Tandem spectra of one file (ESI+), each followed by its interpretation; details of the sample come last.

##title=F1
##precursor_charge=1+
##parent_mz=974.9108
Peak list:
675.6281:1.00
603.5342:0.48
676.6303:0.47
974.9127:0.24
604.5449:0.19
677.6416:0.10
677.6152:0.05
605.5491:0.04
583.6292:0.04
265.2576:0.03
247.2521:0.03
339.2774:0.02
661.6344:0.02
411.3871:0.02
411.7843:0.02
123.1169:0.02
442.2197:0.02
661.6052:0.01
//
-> [M+NH4]+ of TG 59:2, C62H116O6 (rule-based lipid annotation). Only the total of carbons and double bonds is known. RT = 10.9 min Collision energy 20.
Peaks: m/z 603.5342 C39H71O4+ | m/z 604.5449 C39H72O4+• | m/z 675.6281 C44H83O4+ | m/z 677.6416 C44H85O4+ | m/z 974.9127 precursor

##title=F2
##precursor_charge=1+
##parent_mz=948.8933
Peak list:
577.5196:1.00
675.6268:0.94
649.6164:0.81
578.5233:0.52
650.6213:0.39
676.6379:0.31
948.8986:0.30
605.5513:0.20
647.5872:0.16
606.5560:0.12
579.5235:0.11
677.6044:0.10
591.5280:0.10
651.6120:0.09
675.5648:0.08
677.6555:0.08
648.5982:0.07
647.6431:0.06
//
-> Lipid: TG 57:1 (C60H114O6, [M+NH4]+). Only the total of carbons and double bonds is known. RT = 10.9 min Collision energy 20.
Peaks: m/z 577.5196 C37H69O4+ | m/z 605.5513 C39H73O4+ | m/z 647.5872 C41H77NO4+• | m/z 649.6164 C42H81O4+ | m/z 675.6268 C44H83O4+ | m/z 677.6044 C43H81O5+ | m/z 948.8986 precursor

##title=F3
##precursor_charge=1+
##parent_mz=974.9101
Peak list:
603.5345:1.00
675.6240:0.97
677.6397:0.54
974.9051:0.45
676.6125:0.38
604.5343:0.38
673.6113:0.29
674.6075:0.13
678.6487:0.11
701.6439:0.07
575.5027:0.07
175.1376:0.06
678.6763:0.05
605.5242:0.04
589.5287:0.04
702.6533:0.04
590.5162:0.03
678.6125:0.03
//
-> Level 3: TG 59:2 | C62H116O6 | [M+NH4]+. RT = 11.0 min Collision energy 20.
Peaks: m/z 575.5027 C37H67O4+ | m/z 603.5345 C39H71O4+ | m/z 673.6113 C44H81O4+ | m/z 674.6075 C43H80NO4+ | m/z 678.6763 C44H88NO3+ | m/z 701.6439 C46H85O4+ | m/z 974.9051 precursor

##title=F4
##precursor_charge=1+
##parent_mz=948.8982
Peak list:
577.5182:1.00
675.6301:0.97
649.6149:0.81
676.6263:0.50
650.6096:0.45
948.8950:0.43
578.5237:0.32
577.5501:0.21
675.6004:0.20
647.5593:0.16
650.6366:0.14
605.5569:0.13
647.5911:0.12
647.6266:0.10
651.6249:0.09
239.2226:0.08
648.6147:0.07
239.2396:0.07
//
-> The ion is C60H118NO6+. Likely class: Glycerolipids. RT = 10.9 min Collision energy 20.
Peaks: m/z 577.5182 C37H69O4+ | m/z 649.6149 C42H81O4+ | m/z 650.6096 C41H80NO4+ | m/z 651.6249 C42H83O4+ | m/z 675.6301 C44H83O4+ | m/z 676.6263 C43H82NO4+ | m/z 948.8950 precursor

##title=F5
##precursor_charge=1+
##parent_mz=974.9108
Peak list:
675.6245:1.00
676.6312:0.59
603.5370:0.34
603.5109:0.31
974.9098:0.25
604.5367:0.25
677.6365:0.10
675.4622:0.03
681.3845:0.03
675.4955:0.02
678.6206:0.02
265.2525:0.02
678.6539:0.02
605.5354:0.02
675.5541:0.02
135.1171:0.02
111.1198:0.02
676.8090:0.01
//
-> Lipid: TG 59:2 (C62H116O6, [M+NH4]+). Sum composition; the individual chains are not resolved. RT = 10.9 min Collision energy 20.
Peaks: m/z 603.5370 C39H71O4+ | m/z 974.9098 precursor

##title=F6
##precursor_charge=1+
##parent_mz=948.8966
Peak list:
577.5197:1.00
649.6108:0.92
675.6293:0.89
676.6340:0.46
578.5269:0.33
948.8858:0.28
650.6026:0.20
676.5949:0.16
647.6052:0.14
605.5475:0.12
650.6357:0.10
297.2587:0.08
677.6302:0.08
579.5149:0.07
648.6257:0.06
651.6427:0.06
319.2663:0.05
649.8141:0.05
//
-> triacylglycerol; TG 57:1; C60H114O6; [M+NH4]+. Only the total of carbons and double bonds is known. RT = 11.0 min Collision energy 20.
Peaks: m/z 297.2587 C22H33+ | m/z 577.5197 C37H69O4+ | m/z 605.5475 C39H73O4+ | m/z 648.6257 C42H82NO3+ | m/z 649.6108 C42H81O4+ | m/z 675.6293 C44H83O4+ | m/z 948.8858 precursor

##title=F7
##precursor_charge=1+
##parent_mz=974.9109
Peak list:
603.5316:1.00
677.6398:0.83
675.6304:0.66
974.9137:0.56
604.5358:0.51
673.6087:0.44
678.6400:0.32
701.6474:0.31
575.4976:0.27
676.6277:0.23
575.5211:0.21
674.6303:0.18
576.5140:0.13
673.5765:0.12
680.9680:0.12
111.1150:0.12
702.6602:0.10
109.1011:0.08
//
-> The ion is C62H120NO6+. Likely class: Glycerolipids. RT = 11.0 min Collision energy 20.
Peaks: m/z 109.1011 C8H13+ | m/z 575.5211 C34H71O6+ | m/z 576.5140 C37H68O4+• | m/z 603.5316 C39H71O4+ | m/z 674.6303 C40H84NO6+ | m/z 675.6304 C44H83O4+ | m/z 676.6277 C43H82NO4+ | m/z 678.6400 C43H84NO4+ | m/z 701.6474 C46H85O4+ | m/z 702.6602 C42H88NO6+ | m/z 974.9137 precursor

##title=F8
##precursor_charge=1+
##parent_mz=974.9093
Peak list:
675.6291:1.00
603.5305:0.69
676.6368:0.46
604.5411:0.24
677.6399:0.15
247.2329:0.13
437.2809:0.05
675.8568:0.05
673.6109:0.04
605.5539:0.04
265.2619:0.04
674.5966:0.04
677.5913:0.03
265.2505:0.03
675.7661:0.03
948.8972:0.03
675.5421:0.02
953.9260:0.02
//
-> triacylglycerol; TG 59:2; C62H116O6; [M+NH4]+. Sum composition; the individual chains are not resolved. RT = 11.0 min Collision energy 20.
Peaks: m/z 604.5411 C39H72O4+• | m/z 605.5539 C39H73O4+ | m/z 673.6109 C44H81O4+ | m/z 675.6291 C44H83O4+

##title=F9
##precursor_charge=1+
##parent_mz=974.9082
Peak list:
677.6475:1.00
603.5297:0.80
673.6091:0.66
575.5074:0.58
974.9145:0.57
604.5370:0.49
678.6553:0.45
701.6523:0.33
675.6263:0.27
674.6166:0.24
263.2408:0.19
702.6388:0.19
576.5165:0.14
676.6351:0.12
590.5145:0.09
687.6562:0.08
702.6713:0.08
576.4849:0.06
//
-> The ion is C62H120NO6+. Likely class: Glycerolipids. RT = 11.1 min Collision energy 20.
Peaks: m/z 576.5165 C33H70NO6+ | m/z 590.5145 C37H68NO4+ | m/z 673.6091 C44H81O4+ | m/z 675.6263 C44H83O4+ | m/z 677.6475 C44H85O4+ | m/z 702.6388 C45H84NO4+ | m/z 974.9145 precursor

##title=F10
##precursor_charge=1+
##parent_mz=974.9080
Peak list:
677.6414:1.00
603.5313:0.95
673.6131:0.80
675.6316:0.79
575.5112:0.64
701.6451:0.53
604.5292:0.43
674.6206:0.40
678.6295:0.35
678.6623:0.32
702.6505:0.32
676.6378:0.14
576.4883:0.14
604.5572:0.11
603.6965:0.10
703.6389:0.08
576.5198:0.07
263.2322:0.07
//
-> The ion is C62H120NO6+. Likely class: Glycerolipids. RT = 11.1 min Collision energy 20.
Peaks: m/z 576.5198 C33H70NO6+ | m/z 603.5313 C39H71O4+ | m/z 604.5292 C38H70NO4+ | m/z 673.6131 C44H81O4+ | m/z 674.6206 C44H82O4+• | m/z 675.6316 C44H83O4+ | m/z 677.6414 C44H85O4+ | m/z 701.6451 C46H85O4+ | m/z 702.6505 C46H86O4+•

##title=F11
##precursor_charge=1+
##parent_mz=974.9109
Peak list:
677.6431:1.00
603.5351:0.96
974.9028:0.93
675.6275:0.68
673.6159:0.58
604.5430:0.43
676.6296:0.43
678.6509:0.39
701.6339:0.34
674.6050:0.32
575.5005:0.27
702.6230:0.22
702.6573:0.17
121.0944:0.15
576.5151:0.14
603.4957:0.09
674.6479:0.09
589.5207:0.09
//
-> Level 4: C62H120NO6+. RT = 11.0 min Collision energy 20.
Peaks: m/z 575.5005 C37H67O4+ | m/z 589.5207 C38H69O4+ | m/z 603.5351 C39H71O4+ | m/z 604.5430 C39H72O4+• | m/z 673.6159 C44H81O4+ | m/z 674.6050 C43H80NO4+ | m/z 674.6479 C44H84NO3+ | m/z 675.6275 C44H83O4+ | m/z 677.6431 C44H85O4+ | m/z 701.6339 C45H83NO4+• | m/z 702.6573 C42H88NO6+ | m/z 974.9028 precursor

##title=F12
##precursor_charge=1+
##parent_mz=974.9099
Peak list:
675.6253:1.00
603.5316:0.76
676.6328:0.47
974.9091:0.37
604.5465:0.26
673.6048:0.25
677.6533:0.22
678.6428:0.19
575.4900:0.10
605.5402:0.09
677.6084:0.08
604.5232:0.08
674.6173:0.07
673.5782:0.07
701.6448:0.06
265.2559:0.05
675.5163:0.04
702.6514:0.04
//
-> [M+NH4]+ of TG 59:2, C62H116O6 (rule-based lipid annotation). Sum composition; the individual chains are not resolved. RT = 11.0 min Collision energy 20.
Peaks: m/z 603.5316 C39H71O4+ | m/z 675.6253 C44H83O4+ | m/z 677.6084 C43H81O5+ | m/z 678.6428 C43H84NO4+ | m/z 701.6448 C46H85O4+ | m/z 974.9091 precursor

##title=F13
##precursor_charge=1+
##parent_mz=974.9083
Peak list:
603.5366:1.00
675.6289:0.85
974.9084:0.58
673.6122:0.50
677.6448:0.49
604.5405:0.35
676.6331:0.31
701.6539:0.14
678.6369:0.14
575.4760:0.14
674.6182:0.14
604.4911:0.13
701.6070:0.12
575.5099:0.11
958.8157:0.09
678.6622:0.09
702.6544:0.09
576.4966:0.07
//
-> Level 3: TG 59:2 | C62H116O6 | [M+NH4]+. Sum composition; the individual chains are not resolved. RT = 11.0 min Collision energy 20.
Peaks: m/z 576.4966 C36H66NO4+ | m/z 603.5366 C39H71O4+ | m/z 673.6122 C44H81O4+ | m/z 675.6289 C44H83O4+ | m/z 677.6448 C44H85O4+ | m/z 678.6369 C43H84NO4+ | m/z 974.9084 precursor

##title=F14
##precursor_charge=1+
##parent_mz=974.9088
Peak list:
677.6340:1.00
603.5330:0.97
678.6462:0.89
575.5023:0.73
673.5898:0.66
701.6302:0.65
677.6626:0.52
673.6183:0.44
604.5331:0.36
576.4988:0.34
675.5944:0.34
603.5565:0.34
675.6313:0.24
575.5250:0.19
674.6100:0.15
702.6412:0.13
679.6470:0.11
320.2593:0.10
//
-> The ion is C62H120NO6+. Likely class: Glycerolipids. RT = 11.1 min Collision energy 20.
Peaks: m/z 320.2593 C20H34NO2+ | m/z 575.5023 C37H67O4+ | m/z 575.5250 C34H71O6+ | m/z 576.4988 C36H66NO4+ | m/z 603.5330 C39H71O4+ | m/z 603.5565 C36H75O6+ | m/z 604.5331 C38H70NO4+ | m/z 674.6100 C43H80NO4+ | m/z 675.5944 C43H79O5+ | m/z 675.6313 C44H83O4+ | m/z 701.6302 C45H83NO4+• | m/z 702.6412 C45H84NO4+

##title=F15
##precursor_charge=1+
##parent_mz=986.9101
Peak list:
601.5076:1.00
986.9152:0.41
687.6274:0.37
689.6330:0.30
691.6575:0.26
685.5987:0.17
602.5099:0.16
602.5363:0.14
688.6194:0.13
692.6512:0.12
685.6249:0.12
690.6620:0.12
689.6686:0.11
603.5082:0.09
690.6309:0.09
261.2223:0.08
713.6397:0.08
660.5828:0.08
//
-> The ion is C63H120NO6+. Likely class: Glycerolipids. RT = 11.0 min Collision energy 20.
Peaks: m/z 261.2223 C18H29O+ | m/z 601.5076 C38H67NO4+• | m/z 602.5363 C35H72NO6+ | m/z 685.5987 C44H79NO4+• | m/z 687.6274 C45H83O4+ | m/z 689.6330 C44H83NO4+• | m/z 691.6575 C45H87O4+ | m/z 692.6512 C44H86NO4+ | m/z 986.9152 precursor

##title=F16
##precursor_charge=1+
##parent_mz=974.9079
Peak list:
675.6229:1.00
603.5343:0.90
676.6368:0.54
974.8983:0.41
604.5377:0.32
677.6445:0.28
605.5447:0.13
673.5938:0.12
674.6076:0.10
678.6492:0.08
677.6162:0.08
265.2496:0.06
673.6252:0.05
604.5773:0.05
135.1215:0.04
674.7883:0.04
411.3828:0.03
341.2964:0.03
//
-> Level 3: TG 59:2 | C62H116O6 | [M+NH4]+. RT = 11.0 min Collision energy 20.
Peaks: m/z 603.5343 C39H71O4+ | m/z 674.6076 C43H80NO4+ | m/z 677.6445 C44H85O4+

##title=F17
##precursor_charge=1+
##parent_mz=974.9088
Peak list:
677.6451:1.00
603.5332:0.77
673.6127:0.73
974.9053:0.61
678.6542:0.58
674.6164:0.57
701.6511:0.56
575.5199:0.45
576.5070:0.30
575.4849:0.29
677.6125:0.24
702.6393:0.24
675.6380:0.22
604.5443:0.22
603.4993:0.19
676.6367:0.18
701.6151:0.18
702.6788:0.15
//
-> The ion is C62H120NO6+. Likely class: Glycerolipids. RT = 11.1 min Collision energy 20.
Peaks: m/z 603.5332 C39H71O4+ | m/z 604.5443 C39H72O4+• | m/z 673.6127 C44H81O4+ | m/z 677.6451 C44H85O4+ | m/z 702.6393 C45H84NO4+ | m/z 702.6788 C46H88NO3+ | m/z 974.9053 precursor

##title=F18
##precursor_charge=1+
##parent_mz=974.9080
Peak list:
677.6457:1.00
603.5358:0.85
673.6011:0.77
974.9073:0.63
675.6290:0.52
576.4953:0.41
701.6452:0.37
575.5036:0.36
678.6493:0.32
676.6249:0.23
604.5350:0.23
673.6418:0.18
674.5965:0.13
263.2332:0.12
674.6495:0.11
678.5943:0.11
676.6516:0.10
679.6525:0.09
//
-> The ion is C62H120NO6+. Likely class: Glycerolipids. RT = 11.1 min Collision energy 20.
Peaks: m/z 575.5036 C37H67O4+ | m/z 576.4953 C36H66NO4+ | m/z 603.5358 C39H71O4+ | m/z 673.6011 C43H79NO4+• | m/z 675.6290 C44H83O4+ | m/z 676.6249 C43H82NO4+ | m/z 677.6457 C44H85O4+ | m/z 701.6452 C46H85O4+ | m/z 974.9073 precursor

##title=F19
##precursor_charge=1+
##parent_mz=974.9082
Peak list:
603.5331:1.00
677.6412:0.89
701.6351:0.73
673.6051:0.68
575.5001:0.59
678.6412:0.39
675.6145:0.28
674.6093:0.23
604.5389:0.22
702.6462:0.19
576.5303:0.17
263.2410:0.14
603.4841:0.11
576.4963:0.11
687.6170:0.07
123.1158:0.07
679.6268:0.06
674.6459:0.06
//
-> The ion is C62H120NO6+. Likely class: Glycerolipids. RT = 11.1 min Collision energy 20.
Peaks: m/z 575.5001 C37H67O4+ | m/z 576.4963 C36H66NO4+ | m/z 603.5331 C39H71O4+ | m/z 674.6459 C44H84NO3+ | m/z 675.6145 C43H81NO4+• | m/z 677.6412 C44H85O4+ | m/z 678.6412 C43H84NO4+ | m/z 679.6268 C43H83O5+ | m/z 701.6351 C45H83NO4+•

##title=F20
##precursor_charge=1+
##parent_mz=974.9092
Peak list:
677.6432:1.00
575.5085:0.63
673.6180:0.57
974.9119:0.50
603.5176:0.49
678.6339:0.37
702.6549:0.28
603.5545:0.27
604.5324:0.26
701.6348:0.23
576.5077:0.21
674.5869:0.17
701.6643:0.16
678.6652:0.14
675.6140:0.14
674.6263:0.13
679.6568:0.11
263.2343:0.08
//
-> The ion is C62H120NO6+. Likely class: Glycerolipids. RT = 11.1 min Collision energy 20.
Peaks: m/z 603.5545 C36H75O6+ | m/z 604.5324 C38H70NO4+ | m/z 674.5869 C43H78O5+• | m/z 674.6263 C40H84NO6+ | m/z 675.6140 C43H81NO4+• | m/z 677.6432 C44H85O4+ | m/z 679.6568 C44H87O4+ | m/z 701.6348 C45H83NO4+• | m/z 701.6643 C43H89O6+ | m/z 702.6549 C46H86O4+• | m/z 974.9119 precursor

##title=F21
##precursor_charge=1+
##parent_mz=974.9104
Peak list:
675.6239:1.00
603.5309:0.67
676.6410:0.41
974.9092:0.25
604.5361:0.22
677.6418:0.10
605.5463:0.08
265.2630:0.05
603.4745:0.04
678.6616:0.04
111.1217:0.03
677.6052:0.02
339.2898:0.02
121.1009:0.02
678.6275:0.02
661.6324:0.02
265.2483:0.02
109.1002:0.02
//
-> [M+NH4]+ of TG 59:2, C62H116O6 (rule-based lipid annotation). Sum composition; the individual chains are not resolved. RT = 10.9 min Collision energy 20.

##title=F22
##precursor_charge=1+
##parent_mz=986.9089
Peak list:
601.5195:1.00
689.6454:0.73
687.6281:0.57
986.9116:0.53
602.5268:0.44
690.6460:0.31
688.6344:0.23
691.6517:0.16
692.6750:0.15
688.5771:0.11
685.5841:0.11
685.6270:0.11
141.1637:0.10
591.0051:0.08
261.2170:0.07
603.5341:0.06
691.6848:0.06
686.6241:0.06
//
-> Lipid: TG 60:3 (C63H116O6, [M+NH4]+). Only the total of carbons and double bonds is known. RT = 10.9 min Collision energy 20.
Peaks: m/z 141.1637 C10H21+ | m/z 601.5195 C39H69O4+ | m/z 602.5268 C39H70O4+• | m/z 603.5341 C39H71O4+ | m/z 687.6281 C45H83O4+ | m/z 689.6454 C45H85O4+ | m/z 986.9116 precursor

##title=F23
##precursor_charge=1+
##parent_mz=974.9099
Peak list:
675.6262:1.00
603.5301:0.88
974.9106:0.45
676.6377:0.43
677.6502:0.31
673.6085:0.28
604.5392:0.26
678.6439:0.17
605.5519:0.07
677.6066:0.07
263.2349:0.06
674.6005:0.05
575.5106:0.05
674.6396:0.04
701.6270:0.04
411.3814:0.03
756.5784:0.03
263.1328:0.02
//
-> triacylglycerol; TG 59:2; C62H116O6; [M+NH4]+. Only the total of carbons and double bonds is known. RT = 11.0 min Collision energy 20.
Peaks: m/z 604.5392 C39H72O4+• | m/z 605.5519 C39H73O4+ | m/z 675.6262 C44H83O4+ | m/z 677.6066 C43H81O5+ | m/z 974.9106 precursor

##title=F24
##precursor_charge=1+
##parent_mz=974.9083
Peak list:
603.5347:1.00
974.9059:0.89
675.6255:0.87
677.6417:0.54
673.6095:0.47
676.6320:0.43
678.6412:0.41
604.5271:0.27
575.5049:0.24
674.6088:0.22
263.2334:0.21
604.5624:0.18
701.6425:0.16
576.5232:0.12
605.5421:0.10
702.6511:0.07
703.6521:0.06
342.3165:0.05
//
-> The ion is C62H120NO6+. Likely class: Glycerolipids. RT = 11.0 min Collision energy 20.
Peaks: m/z 342.3165 C24H40N+ | m/z 575.5049 C37H67O4+ | m/z 576.5232 C33H70NO6+ | m/z 603.5347 C39H71O4+ | m/z 604.5271 C38H70NO4+ | m/z 673.6095 C44H81O4+ | m/z 674.6088 C43H80NO4+ | m/z 675.6255 C44H83O4+ | m/z 677.6417 C44H85O4+ | m/z 678.6412 C43H84NO4+ | m/z 701.6425 C46H85O4+ | m/z 974.9059 precursor

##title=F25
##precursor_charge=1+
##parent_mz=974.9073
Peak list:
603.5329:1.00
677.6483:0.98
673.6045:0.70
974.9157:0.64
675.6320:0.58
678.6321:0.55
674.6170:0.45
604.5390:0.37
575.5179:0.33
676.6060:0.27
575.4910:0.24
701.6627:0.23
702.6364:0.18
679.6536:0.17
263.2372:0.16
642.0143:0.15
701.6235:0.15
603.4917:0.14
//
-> The ion is C62H120NO6+. Likely class: Glycerolipids. RT = 11.0 min Collision energy 20.
Peaks: m/z 263.2372 C18H31O+ | m/z 575.4910 C36H65NO4+• | m/z 603.5329 C39H71O4+ | m/z 673.6045 C43H79NO4+• | m/z 674.6170 C44H82O4+• | m/z 675.6320 C44H83O4+ | m/z 677.6483 C44H85O4+ | m/z 701.6627 C43H89O6+ | m/z 702.6364 C45H84NO4+ | m/z 974.9157 precursor

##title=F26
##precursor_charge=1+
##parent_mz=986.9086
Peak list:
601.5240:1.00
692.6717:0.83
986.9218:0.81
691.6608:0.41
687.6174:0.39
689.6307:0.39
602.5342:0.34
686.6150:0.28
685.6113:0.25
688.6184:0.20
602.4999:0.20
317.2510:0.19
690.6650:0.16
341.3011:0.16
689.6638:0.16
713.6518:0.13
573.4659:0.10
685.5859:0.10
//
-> The ion is C63H120NO6+. Likely class: Glycerolipids. RT = 11.0 min Collision energy 20.
Peaks: m/z 602.5342 C35H72NO6+ | m/z 685.6113 C45H81O4+ | m/z 687.6174 C44H81NO4+• | m/z 689.6307 C44H83NO4+• | m/z 691.6608 C45H87O4+ | m/z 986.9218 precursor

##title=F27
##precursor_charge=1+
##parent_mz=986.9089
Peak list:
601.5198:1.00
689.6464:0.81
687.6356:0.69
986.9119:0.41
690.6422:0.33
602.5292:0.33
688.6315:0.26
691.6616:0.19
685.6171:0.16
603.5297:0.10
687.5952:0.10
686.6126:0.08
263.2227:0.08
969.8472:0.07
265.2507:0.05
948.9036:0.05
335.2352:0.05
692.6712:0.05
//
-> The ion is C63H120NO6+. Likely class: Glycerolipids. RT = 10.9 min Collision energy 20.
Peaks: m/z 263.2227 C14H31O4+ | m/z 335.2352 C24H31O+ | m/z 601.5198 C39H69O4+ | m/z 602.5292 C39H70O4+• | m/z 685.6171 C45H81O4+ | m/z 687.5952 C44H79O5+ | m/z 689.6464 C45H85O4+ | m/z 690.6422 C44H84NO4+ | m/z 691.6616 C45H87O4+ | m/z 986.9119 precursor

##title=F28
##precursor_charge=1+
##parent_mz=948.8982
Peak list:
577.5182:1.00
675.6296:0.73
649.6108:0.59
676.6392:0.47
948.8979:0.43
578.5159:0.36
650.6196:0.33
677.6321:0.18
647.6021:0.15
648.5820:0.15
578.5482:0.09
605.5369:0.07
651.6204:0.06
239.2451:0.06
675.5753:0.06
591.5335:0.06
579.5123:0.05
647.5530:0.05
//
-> The ion is C60H118NO6+. Likely class: Glycerolipids. RT = 10.9 min Collision energy 20.
Peaks: m/z 577.5182 C37H69O4+ | m/z 578.5159 C36H68NO4+ | m/z 578.5482 C37H72NO3+ | m/z 591.5335 C38H71O4+ | m/z 649.6108 C42H81O4+ | m/z 675.6296 C44H83O4+ | m/z 948.8979 precursor

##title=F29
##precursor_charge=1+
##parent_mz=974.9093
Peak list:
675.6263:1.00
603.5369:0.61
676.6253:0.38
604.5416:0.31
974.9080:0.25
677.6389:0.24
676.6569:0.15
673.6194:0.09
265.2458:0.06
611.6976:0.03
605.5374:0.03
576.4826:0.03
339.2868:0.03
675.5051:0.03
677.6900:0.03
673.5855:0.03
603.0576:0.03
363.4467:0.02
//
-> The ion is C62H120NO6+. Likely class: Glycerolipids. RT = 11.0 min Collision energy 20.
Peaks: m/z 603.5369 C39H71O4+ | m/z 604.5416 C39H72O4+• | m/z 675.6263 C44H83O4+ | m/z 676.6253 C43H82NO4+ | m/z 676.6569 C44H86NO3+ | m/z 974.9080 precursor

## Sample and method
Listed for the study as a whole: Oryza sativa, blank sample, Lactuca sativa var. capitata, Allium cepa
Instrument: Waters Xevo G2 Q-Tof
Sample: biomaterial provider: NARO Genebank; cultivar: Masshokutou; bio material: MAFF:JP27603; tissue: seed; organism: Glycine max
Project: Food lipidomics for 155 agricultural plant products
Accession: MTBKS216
